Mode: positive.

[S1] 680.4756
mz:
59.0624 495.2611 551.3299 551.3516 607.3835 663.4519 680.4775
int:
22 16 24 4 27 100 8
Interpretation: Ion C35H68N3NaO6P+; neutral C35H68N3O6P, RDBE 4; structure open. It comes off at 8.1 min.
Peaks:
680.4775 = C35H68N3NaO6P+ precursor
663.4519 = C35H65N2NaO6P+ loss of NH3
607.3835 = C31H57N2NaO6P+ loss of C4H11N
495.2611 = C23H41N2NaO6P+

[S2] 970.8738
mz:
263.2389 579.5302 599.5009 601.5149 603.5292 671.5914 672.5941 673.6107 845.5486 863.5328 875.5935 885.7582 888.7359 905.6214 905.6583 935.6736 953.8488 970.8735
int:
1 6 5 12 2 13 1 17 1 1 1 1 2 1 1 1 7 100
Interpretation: Precursor ion composition C62H116NO6+; no structure assigned. It comes off at 10.9 min.

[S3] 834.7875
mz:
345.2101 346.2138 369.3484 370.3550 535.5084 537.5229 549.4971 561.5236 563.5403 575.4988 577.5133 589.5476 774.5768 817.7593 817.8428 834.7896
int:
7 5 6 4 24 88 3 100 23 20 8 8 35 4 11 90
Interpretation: Ion C53H104NO5+, likely [M+NH4]+ of C53H100O5; structure open. Class: Glycerolipids. It comes off at 10.8 min.
Peaks:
834.7896 = C53H104NO5+ precursor
563.5403 = C37H71O3+
561.5236 = C37H69O3+
537.5229 = C35H69O3+
535.5084 = C35H67O3+

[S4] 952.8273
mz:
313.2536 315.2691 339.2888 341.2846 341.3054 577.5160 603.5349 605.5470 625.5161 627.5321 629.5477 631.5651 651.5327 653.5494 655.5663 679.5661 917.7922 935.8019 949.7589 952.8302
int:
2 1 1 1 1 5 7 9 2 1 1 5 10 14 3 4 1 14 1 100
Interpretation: triacylglycerol; TG 58:6; C61H106O6; [M+NH4]+. It comes off at 10.7 min.
Peaks:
952.8302 = C61H110NO6+ precursor
679.5661 = C45H75O4+
655.5663 = C43H75O4+
653.5494 = C43H73O4+
631.5651 = C41H75O4+
603.5349 = C39H71O4+
341.3054 = C21H41O3+
339.2888 = C21H39O3+
315.2691 = C22H35O+
313.2536 = C22H33O+

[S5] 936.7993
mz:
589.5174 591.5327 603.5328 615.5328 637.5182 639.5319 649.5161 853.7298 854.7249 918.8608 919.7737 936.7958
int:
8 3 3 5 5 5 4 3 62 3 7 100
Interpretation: The ion is best explained as C60H106NO6+. It comes off at 10.4 min.
Peaks:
936.7958 = C60H106NO6+ precursor
919.7737 = C60H103O6+ loss of NH3
854.7249 = C54H96NO6+ loss of C6H10
853.7298 = C55H97O6+ loss of C5H9N
637.5182 = C42H69O4+

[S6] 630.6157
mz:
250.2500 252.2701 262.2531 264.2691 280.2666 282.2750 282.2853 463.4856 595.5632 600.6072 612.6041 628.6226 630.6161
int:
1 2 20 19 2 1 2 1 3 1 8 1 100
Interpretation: Fragments are those of a ceramide. Mass fits Cer 42:2;O2, C42H81NO3, as [M+H-H2O]+. It comes off at 8.6 min.
Peaks:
630.6161 = C42H80NO2+ precursor
600.6072 = C41H78NO+ loss of CH2O
264.2691 = C18H34N+
262.2531 = C18H32N+
252.2701 = C17H34N+

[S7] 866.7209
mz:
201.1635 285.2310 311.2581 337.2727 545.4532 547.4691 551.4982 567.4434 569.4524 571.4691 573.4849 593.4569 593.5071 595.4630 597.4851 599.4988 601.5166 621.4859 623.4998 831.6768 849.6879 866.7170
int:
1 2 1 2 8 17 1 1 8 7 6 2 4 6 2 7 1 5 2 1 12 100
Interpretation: The ion is best explained as C55H96NO6+. It comes off at 9.7 min.
Peaks:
866.7170 = C55H96NO6+ precursor
595.4630 = C38H61NO4+•
593.4569 = C39H61O4+
567.4434 = C37H59O4+
311.2581 = C19H35O3+
201.1635 = C15H21+

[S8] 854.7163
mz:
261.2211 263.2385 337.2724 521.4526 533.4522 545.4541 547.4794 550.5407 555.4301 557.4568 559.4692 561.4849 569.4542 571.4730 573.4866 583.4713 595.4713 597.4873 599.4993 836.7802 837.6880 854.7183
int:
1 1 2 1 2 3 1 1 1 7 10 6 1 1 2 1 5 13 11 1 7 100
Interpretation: The ion is best explained as C54H96NO6+. It comes off at 9.8 min.
Peaks:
854.7183 = C54H96NO6+ precursor
597.4873 = C39H65O4+
595.4713 = C39H63O4+
583.4713 = C38H63O4+
573.4866 = C37H65O4+
571.4730 = C37H63O4+
557.4568 = C36H61O4+
263.2385 = C18H31O+
261.2211 = C18H29O+

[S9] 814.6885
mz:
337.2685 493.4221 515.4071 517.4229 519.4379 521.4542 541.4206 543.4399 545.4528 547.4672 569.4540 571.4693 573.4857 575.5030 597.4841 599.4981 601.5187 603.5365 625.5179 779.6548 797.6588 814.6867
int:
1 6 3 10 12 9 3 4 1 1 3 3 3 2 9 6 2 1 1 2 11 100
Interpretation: Formula only (level 4): ion C51H92NO6+; adduct uncertain. It comes off at 9.6 min.
Peaks:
814.6867 = C51H92NO6+ precursor
779.6548 = C51H87O5+ loss of H2O + NH3
625.5179 = C41H69O4+
603.5365 = C39H71O4+
601.5187 = C39H69O4+
575.5030 = C37H67O4+
543.4399 = C35H59O4+

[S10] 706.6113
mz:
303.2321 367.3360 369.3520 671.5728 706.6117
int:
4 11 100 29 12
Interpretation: Lipid CE 20:4;O (C47H76O3, [M+NH4]+); chains and positions are not fixed. It comes off at 9.4 min.
Peaks:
706.6117 = C47H80NO3+ precursor
369.3520 = C27H45+
367.3360 = C27H43+
303.2321 = C20H31O2+

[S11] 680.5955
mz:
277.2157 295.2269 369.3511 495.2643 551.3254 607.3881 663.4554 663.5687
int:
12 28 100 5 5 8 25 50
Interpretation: The ion is C45H78NO3+. This ion alone may not settle the call. It comes off at 9.6 min.
Peaks:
369.3511 = C27H45+
295.2269 = C18H31O3+
277.2157 = C18H29O2+

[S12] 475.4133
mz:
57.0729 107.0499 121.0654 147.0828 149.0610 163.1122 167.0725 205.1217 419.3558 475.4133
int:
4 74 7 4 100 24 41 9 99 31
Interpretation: The ion is C31H55O3+. This ion alone may not settle the call. It comes off at 8.2 min.
Peaks:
475.4133 = C31H55O3+ precursor
163.1122 = C11H15O+
149.0610 = C9H9O2+
121.0654 = C8H9O+
107.0499 = C7H7O+

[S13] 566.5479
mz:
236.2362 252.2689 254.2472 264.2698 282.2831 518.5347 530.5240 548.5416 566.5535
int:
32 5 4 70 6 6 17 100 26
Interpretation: Tentative composition C36H72NO3+. This ion alone may not settle the call. It comes off at 7.5 min.
Peaks:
566.5535 = C36H72NO3+ precursor
548.5416 = C36H70NO2+ loss of H2O
264.2698 = C18H34N+
252.2689 = C17H34N+

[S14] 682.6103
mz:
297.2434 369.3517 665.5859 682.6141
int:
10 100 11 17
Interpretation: Lipid CE 18:2;O (C45H76O3, [M+NH4]+); chains and positions are not fixed. It comes off at 9.8 min.
Peaks:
682.6141 = C45H80NO3+ precursor
665.5859 = C45H77O3+ loss of NH3
369.3517 = C27H45+
297.2434 = C18H33O3+

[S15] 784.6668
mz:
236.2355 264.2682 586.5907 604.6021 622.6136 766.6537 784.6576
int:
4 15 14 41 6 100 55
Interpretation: Best formula C46H89NO8 as [M+H]+; not identified further. It comes off at 8.0 min.
Peaks:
766.6537 = C46H88NO7+ loss of H2O
622.6136 = C40H80NO3+
604.6021 = C40H78NO2+
586.5907 = C40H76NO+
264.2682 = C18H34N+

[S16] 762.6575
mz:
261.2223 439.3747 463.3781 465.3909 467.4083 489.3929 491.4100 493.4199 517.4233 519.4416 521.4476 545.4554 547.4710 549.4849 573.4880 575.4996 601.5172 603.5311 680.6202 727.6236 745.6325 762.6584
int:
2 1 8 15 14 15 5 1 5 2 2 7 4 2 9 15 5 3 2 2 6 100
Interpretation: triacylglycerol; TG 44:3; C47H84O6; [M+NH4]+. It comes off at 9.4 min.
Peaks:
762.6584 = C47H88NO6+ precursor
745.6325 = C47H85O6+ loss of NH3
727.6236 = C47H83O5+ loss of H2O + NH3
680.6202 = C42H82NO5+ loss of C5H6O
573.4880 = C37H65O4+
547.4710 = C35H63O4+
545.4554 = C35H61O4+
521.4476 = C32H59NO4+•
519.4416 = C33H59O4+
491.4100 = C31H55O4+
489.3929 = C31H53O4+
463.3781 = C29H51O4+
261.2223 = C18H29O+

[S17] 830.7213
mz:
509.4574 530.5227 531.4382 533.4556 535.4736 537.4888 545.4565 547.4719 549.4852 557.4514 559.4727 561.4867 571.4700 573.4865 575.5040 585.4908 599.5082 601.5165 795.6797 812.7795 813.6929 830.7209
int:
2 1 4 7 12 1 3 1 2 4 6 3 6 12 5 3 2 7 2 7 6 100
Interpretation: Level 3: TG 49:4 | C52H92O6 | [M+NH4]+. It comes off at 9.9 min.
Peaks:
830.7209 = C52H96NO6+ precursor
599.5082 = C39H67O4+
585.4908 = C38H65O4+
575.5040 = C37H67O4+
573.4865 = C37H65O4+
561.4867 = C36H65O4+
559.4727 = C36H63O4+
547.4719 = C35H63O4+
545.4565 = C35H61O4+
537.4888 = C34H65O4+
535.4736 = C34H63O4+
533.4556 = C34H61O4+
509.4574 = C32H61O4+

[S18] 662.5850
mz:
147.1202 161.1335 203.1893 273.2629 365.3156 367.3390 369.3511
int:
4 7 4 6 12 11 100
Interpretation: Lipid: CE 18:4 (C45H72O2, [M+NH4]+). It comes off at 10.5 min.
Peaks:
369.3511 = C27H45+
367.3390 = C27H43+
161.1335 = C12H17+

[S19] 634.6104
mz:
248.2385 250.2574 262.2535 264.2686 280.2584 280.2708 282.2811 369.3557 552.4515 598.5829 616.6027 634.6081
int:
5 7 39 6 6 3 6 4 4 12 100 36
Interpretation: Ion C41H80NO3+, likely [M+H]+ of C41H79NO3; structure open. It comes off at 8.5 min.
Peaks:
634.6081 = C41H80NO3+ precursor
616.6027 = C41H78NO2+ loss of H2O
282.2811 = C18H36NO+
264.2686 = C18H34N+
262.2535 = C18H32N+
248.2385 = C17H30N+

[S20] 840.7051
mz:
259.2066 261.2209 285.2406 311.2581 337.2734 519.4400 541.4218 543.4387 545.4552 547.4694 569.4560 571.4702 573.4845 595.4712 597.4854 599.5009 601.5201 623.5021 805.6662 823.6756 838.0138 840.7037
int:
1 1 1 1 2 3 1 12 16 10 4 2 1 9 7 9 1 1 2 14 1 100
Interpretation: Formula only (level 4): ion C53H94NO6+; adduct uncertain. It comes off at 9.6 min.
Peaks:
840.7037 = C53H94NO6+ precursor
623.5021 = C41H67O4+
601.5201 = C39H69O4+
595.4712 = C39H63O4+
569.4560 = C37H61O4+
545.4552 = C35H61O4+
519.4400 = C33H59O4+
337.2734 = C21H37O3+
261.2209 = C18H29O+
259.2066 = C18H27O+

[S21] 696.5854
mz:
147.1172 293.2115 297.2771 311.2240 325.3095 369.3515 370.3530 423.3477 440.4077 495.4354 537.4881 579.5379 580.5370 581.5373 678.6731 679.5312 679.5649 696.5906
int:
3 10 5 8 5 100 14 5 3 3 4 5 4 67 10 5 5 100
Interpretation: The ion is C45H78NO4+. Class: Steroids and steroid derivatives. It comes off at 9.2 min.
Peaks:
696.5906 = C45H78NO4+ precursor
679.5649 = C45H75O4+ loss of NH3
579.5379 = C37H71O4+
423.3477 = C26H47O4+
369.3515 = C27H45+
325.3095 = C21H41O2+
311.2240 = C18H31O4+
293.2115 = C18H29O3+

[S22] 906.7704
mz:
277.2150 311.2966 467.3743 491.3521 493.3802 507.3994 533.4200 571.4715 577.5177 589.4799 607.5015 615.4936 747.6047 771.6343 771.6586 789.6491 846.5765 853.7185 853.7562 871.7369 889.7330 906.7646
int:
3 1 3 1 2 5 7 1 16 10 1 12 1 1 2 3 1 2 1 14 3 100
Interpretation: Tentative: TG 52:3;O2 (C55H100O8, [M+NH4]+). It comes off at 8.9 min.
Peaks:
871.7369 = C55H99O7+ loss of H2O + NH3
577.5177 = C37H69O4+
533.4200 = C33H57O5+
493.3802 = C29H51NO5+•
491.3521 = C33H47O3+

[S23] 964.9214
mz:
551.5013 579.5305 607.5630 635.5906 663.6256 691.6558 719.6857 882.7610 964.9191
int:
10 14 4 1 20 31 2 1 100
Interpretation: Level 3: TG 58:0 | C61H118O6 | [M+NH4]+. It comes off at 12.0 min.

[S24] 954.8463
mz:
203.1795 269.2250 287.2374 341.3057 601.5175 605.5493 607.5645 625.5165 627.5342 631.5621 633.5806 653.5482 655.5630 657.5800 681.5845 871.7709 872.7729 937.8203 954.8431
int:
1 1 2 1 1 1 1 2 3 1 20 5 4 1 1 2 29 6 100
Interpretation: The ion is best explained as C61H112NO6+. It comes off at 10.9 min.
Peaks:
954.8431 = C61H112NO6+ precursor
937.8203 = C61H109O6+ loss of NH3
872.7729 = C55H102NO6+ loss of C6H10
657.5800 = C43H77O4+
633.5806 = C41H77O4+
627.5342 = C41H71O4+
607.5645 = C39H75O4+
605.5493 = C39H73O4+
287.2374 = C20H31O+
203.1795 = C15H23+

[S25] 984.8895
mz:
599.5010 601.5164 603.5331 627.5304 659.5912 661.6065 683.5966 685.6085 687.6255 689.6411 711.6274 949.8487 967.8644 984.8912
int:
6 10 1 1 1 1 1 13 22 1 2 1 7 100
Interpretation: The ion is best explained as C63H118NO6+. It comes off at 11.2 min.
Peaks:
984.8912 = C63H118NO6+ precursor
711.6274 = C47H83O4+
683.5966 = C45H79O4+

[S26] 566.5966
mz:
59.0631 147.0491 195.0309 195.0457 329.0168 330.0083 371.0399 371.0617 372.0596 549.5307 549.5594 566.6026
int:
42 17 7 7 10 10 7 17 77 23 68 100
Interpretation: Unassigned. It comes off at 8.5 min.

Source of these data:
Method: positive ion mode
Run type: pooled QC
Project: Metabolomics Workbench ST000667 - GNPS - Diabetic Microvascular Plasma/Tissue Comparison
